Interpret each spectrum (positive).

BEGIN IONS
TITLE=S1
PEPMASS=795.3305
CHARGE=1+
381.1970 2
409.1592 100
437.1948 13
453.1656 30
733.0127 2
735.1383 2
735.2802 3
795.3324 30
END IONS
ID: Ion formula C44H52NaO12+; adduct and structure open. Confidence 0.96. It comes off at 0.6 min.
Peak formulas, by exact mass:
453.1656 C27H26NaO5+
795.3324 C44H52NaO12+ precursor

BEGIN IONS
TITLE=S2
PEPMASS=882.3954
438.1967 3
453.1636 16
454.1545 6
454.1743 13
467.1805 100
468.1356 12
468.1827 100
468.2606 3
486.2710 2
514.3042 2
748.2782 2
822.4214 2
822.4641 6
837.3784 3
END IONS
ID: No annotation. It comes off at 0.8 min.

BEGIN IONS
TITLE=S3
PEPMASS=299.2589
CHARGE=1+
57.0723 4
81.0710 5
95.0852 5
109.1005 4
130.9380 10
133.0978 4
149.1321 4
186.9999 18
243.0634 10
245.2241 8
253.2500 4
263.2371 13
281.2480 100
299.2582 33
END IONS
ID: Likely formula C18H34O3 ([M+H]+, ion C18H35O3+). Confidence 0.95. It comes off at 1.1 min.
Peak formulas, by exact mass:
81.0710 C6H9+
95.0852 C7H11+
109.1005 C8H13+
263.2371 C18H31O+
281.2480 C18H33O2+
299.2582 C18H35O3+ precursor
Candidates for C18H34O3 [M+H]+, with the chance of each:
10-Oxooctadecanoic acid, CCCCCCCCC(=O)CCCCCCCCC(=O)O 16%
FA 18:1+1O, CCCCCCCCC1OC1CCCCCCCC(=O)O 7%
9-Oxooctadecanoic acid, CCCCCCCCCC(=O)CCCCCCCC(=O)O 4%
8-oxo-octadecanoic acid, CCCCCCCCCCC(=O)CCCCCCC(=O)O 4%
not listed 69%

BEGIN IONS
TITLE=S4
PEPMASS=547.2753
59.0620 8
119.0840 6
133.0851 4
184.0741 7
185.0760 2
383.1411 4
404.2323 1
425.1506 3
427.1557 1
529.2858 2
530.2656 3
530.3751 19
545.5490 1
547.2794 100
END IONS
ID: No confident match or formula. It comes off at 1.5 min.

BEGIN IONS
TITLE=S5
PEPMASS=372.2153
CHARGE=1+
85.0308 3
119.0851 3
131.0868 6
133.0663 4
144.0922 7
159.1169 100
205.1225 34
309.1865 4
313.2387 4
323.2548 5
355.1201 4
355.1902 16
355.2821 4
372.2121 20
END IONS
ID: Likely formula C22H26O4 ([M+NH4]+, ion C22H30NO4+). Confidence 0.93. It comes off at 1.5 min.
Peak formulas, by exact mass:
159.1169 C12H15+
205.1225 C13H17O2+
355.1902 C22H27O4+
372.2121 C22H30NO4+ precursor

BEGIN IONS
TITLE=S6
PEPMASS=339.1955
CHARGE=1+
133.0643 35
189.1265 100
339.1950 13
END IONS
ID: Ion formula C22H27O3+; adduct and structure open. Confidence 0.99. It comes off at 1.6 min.
Peak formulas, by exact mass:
133.0643 C9H9O+
189.1265 C13H17O+
339.1950 C22H27O3+ precursor

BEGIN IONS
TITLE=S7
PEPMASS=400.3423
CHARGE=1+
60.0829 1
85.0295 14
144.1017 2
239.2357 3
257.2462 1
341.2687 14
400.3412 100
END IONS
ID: Ion formula C23H46NO4+; adduct and structure open. Confidence 1.00. It comes off at 1.7 min.
Peak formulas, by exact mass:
85.0295 C4H5O2+
144.1017 C7H14NO2+
239.2357 C16H31O+
257.2462 C16H33O2+
341.2687 C20H37O4+
400.3412 C23H46NO4+ precursor

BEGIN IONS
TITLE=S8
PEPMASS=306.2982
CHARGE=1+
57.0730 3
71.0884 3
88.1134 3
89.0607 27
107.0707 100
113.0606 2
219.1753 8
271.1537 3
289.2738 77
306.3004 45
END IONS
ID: Likely formula C17H36O3 ([M+NH4]+, ion C17H40NO3+). Confidence 0.95. It comes off at 2.4 min.
Peak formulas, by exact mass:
107.0707 C4H11O3+
289.2738 C17H37O3+
306.3004 C17H40NO3+ precursor
Candidates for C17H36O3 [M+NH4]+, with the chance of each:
2-(2-tridecoxyethoxy)ethanol, CCCCCCCCCCCCCOCCOCCO 44%
2-[2-(11-methyldodecoxy)ethoxy]ethanol, CC(C)CCCCCCCCCCOCCOCCO 3%
not listed 53%

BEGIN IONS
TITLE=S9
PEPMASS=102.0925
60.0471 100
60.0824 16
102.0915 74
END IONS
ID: No confident match or formula. It comes off at 2.4 min.

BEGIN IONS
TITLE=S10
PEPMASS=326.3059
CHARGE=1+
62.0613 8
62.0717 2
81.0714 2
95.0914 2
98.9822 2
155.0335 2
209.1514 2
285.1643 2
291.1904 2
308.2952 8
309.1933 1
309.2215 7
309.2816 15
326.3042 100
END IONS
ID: Level 3: NAE 18:1 | C20H39NO2 | [M+H]+. It comes off at 2.5 min.
Peak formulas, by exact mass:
308.2952 C20H38NO+
326.3042 C20H40NO2+ precursor

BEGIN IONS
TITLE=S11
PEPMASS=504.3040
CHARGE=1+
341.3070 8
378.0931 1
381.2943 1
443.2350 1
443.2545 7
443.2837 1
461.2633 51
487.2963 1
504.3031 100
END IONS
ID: Lipid LPE 18:0 (C23H48NO7P, [M+Na]+), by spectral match. It comes off at 2.6 min.
Peak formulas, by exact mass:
341.3070 C21H41O3+
381.2943 C21H42NaO4+
443.2545 C21H41NaO6P+
461.2633 C21H43NaO7P+
504.3031 C23H48NNaO7P+ precursor

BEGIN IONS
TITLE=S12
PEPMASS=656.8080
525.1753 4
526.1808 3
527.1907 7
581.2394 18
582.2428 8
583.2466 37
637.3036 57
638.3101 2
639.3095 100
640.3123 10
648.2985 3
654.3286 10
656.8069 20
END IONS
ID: Not annotated. It comes off at 2.6 min.

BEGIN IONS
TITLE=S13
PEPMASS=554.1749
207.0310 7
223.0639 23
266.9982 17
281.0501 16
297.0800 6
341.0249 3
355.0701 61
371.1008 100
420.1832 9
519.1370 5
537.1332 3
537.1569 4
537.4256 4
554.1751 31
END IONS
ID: No confident match or formula. It comes off at 3.0 min.

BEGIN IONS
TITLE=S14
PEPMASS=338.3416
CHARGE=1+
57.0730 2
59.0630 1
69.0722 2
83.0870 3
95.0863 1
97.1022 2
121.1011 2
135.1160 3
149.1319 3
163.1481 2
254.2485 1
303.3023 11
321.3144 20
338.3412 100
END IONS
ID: Ion formula C22H44NO+; adduct and structure open. Confidence 1.00. It comes off at 4.6 min.
Peak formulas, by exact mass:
95.0863 C7H11+
97.1022 C7H13+
121.1011 C9H13+
135.1160 C10H15+
149.1319 C11H17+
163.1481 C12H19+
254.2485 C16H32NO+
303.3023 C22H39+
321.3144 C22H41O+
338.3412 C22H44NO+ precursor

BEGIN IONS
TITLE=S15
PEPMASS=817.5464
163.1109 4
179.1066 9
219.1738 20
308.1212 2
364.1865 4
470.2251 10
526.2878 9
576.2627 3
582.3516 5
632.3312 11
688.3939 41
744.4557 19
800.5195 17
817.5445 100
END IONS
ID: No annotation. It comes off at 5.0 min.

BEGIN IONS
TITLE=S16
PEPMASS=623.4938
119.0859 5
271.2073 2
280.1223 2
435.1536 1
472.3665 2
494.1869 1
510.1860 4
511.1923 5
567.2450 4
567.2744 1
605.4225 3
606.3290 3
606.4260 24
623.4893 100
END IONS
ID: Not annotated. It comes off at 5.2 min.

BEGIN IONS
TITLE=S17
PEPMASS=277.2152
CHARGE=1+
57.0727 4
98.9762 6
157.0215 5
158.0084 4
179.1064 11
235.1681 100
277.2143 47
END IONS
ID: Likely formula C18H28O2 ([M+H]+, ion C18H29O2+). Confidence 0.97. It comes off at 5.3 min.
Peak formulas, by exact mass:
179.1064 C11H15O2+
235.1681 C15H23O2+
277.2143 C18H29O2+ precursor

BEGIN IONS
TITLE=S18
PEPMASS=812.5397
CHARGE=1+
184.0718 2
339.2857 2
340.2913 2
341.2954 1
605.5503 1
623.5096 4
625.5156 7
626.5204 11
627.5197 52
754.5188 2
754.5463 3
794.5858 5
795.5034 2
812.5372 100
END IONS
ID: Ion formula C44H79NO10P+; adduct and structure open. Confidence 0.93. It comes off at 5.4 min.
Peak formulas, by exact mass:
184.0718 C5H15NO4P+
627.5197 C37H71O7+
812.5372 C44H79NO10P+ precursor

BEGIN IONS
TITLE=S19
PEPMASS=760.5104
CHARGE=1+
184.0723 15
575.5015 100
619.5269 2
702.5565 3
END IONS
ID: Lipid PS 34:2 (C40H74NO10P, [M+H]+); chains and positions are not fixed. Confidence 1.00. It comes off at 5.4 min.
Peak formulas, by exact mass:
184.0723 C5H15NO4P+
575.5015 C37H67O4+

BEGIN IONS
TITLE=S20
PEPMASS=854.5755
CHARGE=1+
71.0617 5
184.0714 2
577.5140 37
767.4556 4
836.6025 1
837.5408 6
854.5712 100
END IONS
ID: [M+NH4]+ of PI 34:1, C43H81O13P (rule-based lipid annotation). It comes off at 5.6 min.

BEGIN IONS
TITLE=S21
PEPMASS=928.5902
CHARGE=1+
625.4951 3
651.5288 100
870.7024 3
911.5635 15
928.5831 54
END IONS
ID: Level 3: PI 40:6 | C49H83O13P | [M+NH4]+. It comes off at 5.8 min.
Peak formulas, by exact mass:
911.5635 C49H84O13P+
928.5831 C49H87NO13P+ precursor

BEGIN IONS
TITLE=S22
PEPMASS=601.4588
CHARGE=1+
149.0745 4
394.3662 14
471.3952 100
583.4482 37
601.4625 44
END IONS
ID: Likely formula C33H64N2O5S ([M+H]+, ion C33H65N2O5S+). Confidence 0.99. It comes off at 5.9 min.
Peak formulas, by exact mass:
149.0745 C5H13N2OS+
394.3662 C25H48NO2+
583.4482 C33H63N2O4S+
601.4625 C33H65N2O5S+ precursor
Candidates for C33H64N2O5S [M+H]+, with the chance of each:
CCCCCCCCCCCCCCCCCCCCCC(=O)SCCNC(=O)CCNC(=O)C(O)C(C)(C)CO (in silico) 19%
not listed 81%

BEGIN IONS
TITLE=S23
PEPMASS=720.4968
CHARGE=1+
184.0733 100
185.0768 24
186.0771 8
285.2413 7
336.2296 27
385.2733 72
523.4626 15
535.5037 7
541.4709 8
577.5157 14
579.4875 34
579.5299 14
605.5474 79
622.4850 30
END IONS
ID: Ion formula C41H71NO7P+; adduct and structure open. Class: Glycerophospholipids. Confidence 0.91. It comes off at 6.0 min.
Peak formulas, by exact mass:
184.0733 C5H15NO4P+
285.2413 C17H33O3+
541.4709 C33H66O3P+
577.5157 C37H69O4+
579.4875 C36H68O3P+
622.4850 C40H64NO4+

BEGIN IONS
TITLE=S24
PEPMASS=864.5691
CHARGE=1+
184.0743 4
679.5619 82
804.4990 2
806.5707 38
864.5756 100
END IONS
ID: [M+H]+ of PS 42:6, C48H82NO10P (rule-based lipid annotation). It comes off at 6.1 min.
Peak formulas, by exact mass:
806.5707 C46H81NO8P+
864.5756 C48H83NO10P+ precursor

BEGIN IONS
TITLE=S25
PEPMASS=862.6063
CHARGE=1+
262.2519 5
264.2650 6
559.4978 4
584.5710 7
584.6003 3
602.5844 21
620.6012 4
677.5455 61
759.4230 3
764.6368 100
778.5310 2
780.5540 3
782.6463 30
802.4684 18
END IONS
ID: Lipid SHexCer 40:2;O2 (C46H87NO11S, [M+H]+); chains and positions are not fixed. Confidence 0.97. It comes off at 6.3 min.
Peak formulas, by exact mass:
262.2519 C18H32N+
602.5844 C40H76NO2+
677.5455 C45H73O4+
764.6368 C46H86NO7+
782.6463 C46H88NO8+

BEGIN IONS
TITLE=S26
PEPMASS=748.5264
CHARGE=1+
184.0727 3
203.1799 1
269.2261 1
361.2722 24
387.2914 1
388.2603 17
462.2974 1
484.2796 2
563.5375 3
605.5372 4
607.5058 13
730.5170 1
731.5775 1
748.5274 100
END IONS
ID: Ion formula C43H75NO7P+; adduct and structure open. Confidence 1.00. It comes off at 6.3 min.
Peak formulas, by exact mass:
184.0727 C5H15NO4P+
203.1799 C15H23+
361.2722 C23H37O3+
484.2796 C25H43NO6P+
563.5375 C37H71O3+
730.5170 C43H73NO6P+
748.5274 C43H75NO7P+ precursor

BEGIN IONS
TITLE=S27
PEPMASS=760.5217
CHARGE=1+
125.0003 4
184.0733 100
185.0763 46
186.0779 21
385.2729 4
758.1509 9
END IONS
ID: ether phosphatidylcholine; PC O-36:8; C44H74NO7P; [M+H]+. It comes off at 6.4 min.
Peak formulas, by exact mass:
184.0733 C5H15NO4P+

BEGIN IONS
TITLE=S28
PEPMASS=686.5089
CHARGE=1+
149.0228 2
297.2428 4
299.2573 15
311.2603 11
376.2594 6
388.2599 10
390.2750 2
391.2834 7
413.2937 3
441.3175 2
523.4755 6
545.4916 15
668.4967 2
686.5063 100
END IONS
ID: Likely formula C38H72NO7P ([M+H]+, ion C38H73NO7P+). Confidence 0.96. It comes off at 6.5 min.
Peak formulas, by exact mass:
149.0228 C8H5O3+
297.2428 C18H33O3+
299.2573 C18H35O3+
311.2603 C22H33N+•
376.2594 C19H39NO4P+
388.2599 C20H39NO4P+
390.2750 C20H41NO4P+
391.2834 C24H39O4+
523.4755 C36H61NO+•
545.4916 C36H65O3+
668.4967 C38H71NO6P+
686.5063 C38H73NO7P+ precursor

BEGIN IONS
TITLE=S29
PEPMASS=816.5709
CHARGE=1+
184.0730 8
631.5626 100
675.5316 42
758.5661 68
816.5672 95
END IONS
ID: phosphatidylserine; PS 38:2; C44H82NO10P; [M+H]+. It comes off at 6.5 min.
Peak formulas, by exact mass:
631.5626 C41H75O4+
675.5316 C38H76O7P+
758.5661 C42H81NO8P+
816.5672 C44H83NO10P+ precursor

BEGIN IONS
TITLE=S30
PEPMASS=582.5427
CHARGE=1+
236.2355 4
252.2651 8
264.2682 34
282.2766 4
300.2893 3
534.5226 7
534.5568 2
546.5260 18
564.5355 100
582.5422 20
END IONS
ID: Lipid Cer 36:1;O3 (C36H71NO4, [M+H]+); chains and positions are not fixed. Confidence 0.97. It comes off at 6.6 min.
Peak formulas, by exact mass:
264.2682 C18H34N+
534.5226 C35H68NO2+
546.5260 C36H68NO2+
564.5355 C36H70NO3+
582.5422 C36H72NO4+ precursor

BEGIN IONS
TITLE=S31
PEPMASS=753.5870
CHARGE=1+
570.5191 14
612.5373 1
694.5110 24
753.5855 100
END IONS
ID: Lipid SM 36:1;O2 (C41H83N2O6P, [M+Na]+); chains and positions are not fixed. Confidence 0.95. It comes off at 6.7 min.
Peak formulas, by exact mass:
694.5110 C38H74NNaO6P+
753.5855 C41H83N2NaO6P+ precursor

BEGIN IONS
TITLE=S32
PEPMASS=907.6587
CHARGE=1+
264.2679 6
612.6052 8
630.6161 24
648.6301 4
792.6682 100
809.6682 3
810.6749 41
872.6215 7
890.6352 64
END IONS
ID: Likely formula C48H91NO11S ([M+NH4]+, ion C48H95N2O11S+). Confidence 0.98. It comes off at 6.7 min.
Peak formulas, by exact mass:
264.2679 C18H34N+
612.6052 C42H78NO+
630.6161 C42H80NO2+
810.6749 C48H92NO8+
872.6215 C48H90NO10S+
890.6352 C48H92NO11S+

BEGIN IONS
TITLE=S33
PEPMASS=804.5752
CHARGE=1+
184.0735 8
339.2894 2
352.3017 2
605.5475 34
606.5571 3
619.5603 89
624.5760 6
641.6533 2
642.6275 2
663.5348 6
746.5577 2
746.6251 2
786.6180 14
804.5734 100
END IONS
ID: Lipid: PS 37:1 (C43H82NO10P, [M+H]+). It comes off at 6.8 min.
Peak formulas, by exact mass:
605.5475 C39H73O4+
804.5734 C43H83NO10P+ precursor

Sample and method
Sample origin: Mus musculus
Strain: C57BL/6
Treatment: high-fat diet
Material: sciatic nerve
Time: 16 weeks of age
Project: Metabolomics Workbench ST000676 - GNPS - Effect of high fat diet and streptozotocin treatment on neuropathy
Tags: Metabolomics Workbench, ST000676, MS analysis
